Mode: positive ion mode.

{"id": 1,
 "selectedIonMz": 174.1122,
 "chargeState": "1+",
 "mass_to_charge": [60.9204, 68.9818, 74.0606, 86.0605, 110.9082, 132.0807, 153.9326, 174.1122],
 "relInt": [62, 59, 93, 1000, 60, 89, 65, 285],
 "ann": ["", "", "C3H8NO+", "C4H8NO+", "", "", "", "precursor"]}
ID: The ion is C8H16NO3+. RT 212 s. Energy setting: 40.

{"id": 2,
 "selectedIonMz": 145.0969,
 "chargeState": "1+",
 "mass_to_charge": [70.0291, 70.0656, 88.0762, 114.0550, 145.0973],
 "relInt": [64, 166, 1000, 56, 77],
 "ann": ["C3H4NO+", "C4H8N+", "C4H10NO+", "C5H8NO2+", "precursor"]}
ID: C6H13N2O2+; most likely C6H12N2O2 as [M+H]+. No structure assigned. RT 217 s. Energy setting: 40.

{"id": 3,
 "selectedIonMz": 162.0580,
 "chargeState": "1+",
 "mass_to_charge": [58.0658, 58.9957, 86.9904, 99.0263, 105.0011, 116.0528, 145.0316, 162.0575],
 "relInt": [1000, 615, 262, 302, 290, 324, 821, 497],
 "ann": ["C3H8N+", "C2H3S+", "C3H3OS+", "C5H7S+", "C3H5O2S+", "C5H10NS+", "C6H9O2S+", "precursor"]}
ID: The ion is C6H12NO2S+. Likely class: Carboxylic acids and derivatives. RT 218 s. Energy setting: 40.

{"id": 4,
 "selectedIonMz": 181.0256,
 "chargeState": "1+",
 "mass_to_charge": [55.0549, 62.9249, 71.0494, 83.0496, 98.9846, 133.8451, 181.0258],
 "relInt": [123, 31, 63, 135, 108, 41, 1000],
 "ann": ["C4H7+", "", "C4H7O+", "C5H7O+", "H4O4P+", "", "precursor"]}
ID: The ion is C5H10O5P+. RT 229 s. Energy setting: 40.
Candidates for C5H9O5P [M+H]+, with the chance of each: O=P12OCC(CO)(CO1)CO2 0.31 | O=P1(O)OCC2(COC2)CO1 (in silico) 0.06 | something else 0.63

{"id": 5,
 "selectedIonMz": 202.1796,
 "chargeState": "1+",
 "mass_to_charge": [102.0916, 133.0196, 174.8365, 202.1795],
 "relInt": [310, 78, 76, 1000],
 "ann": ["C5H12NO+", "", "", "precursor"]}
ID: The ion is C11H24NO2+. RT 293 s. Energy setting: 40.
Candidates for C11H23NO2 [M+H]+, with the chance of each: 4-Hydroxy-1-(2-hydroxyethyl)-2,2,6,6-tetramethylpiperidine, CC1(C)CC(O)CC(C)(C)N1CCO 0.12 | something else 0.88

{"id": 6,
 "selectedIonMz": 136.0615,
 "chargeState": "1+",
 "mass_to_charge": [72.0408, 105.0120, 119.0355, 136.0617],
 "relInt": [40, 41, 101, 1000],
 "ann": ["", "", "C5H3N4+", "precursor"]}
ID: The ion is C5H6N5+. RT 364 s. Energy setting: 40.

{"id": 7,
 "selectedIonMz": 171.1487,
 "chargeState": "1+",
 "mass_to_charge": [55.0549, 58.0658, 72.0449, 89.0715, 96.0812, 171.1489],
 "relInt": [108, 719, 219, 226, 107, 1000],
 "ann": ["C4H7+", "C3H8N+", "C3H6NO+", "C3H9N2O+", "C6H10N+", "precursor"]}
ID: The ion is C9H19N2O+. RT 367 s. Energy setting: 40.

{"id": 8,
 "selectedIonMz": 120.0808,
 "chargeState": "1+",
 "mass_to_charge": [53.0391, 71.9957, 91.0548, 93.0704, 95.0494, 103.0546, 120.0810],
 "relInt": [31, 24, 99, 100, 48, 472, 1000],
 "ann": ["C4H5+", "", "C7H7+", "C7H9+", "", "C8H7+", "precursor"]}
ID: The ion is C8H10N+. Possibly formed in the source. RT 394 s. Energy setting: 40.

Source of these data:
Acquired on: Thermo Q Exactive Orbitrap
Run type: medium control
Material: DMEM with 10% fetal bovine serum
This injection: group: VEH; chromatography: HILIC; SeQuant ZIC-pHILIC 5um polymer, 150x2.1mm
Data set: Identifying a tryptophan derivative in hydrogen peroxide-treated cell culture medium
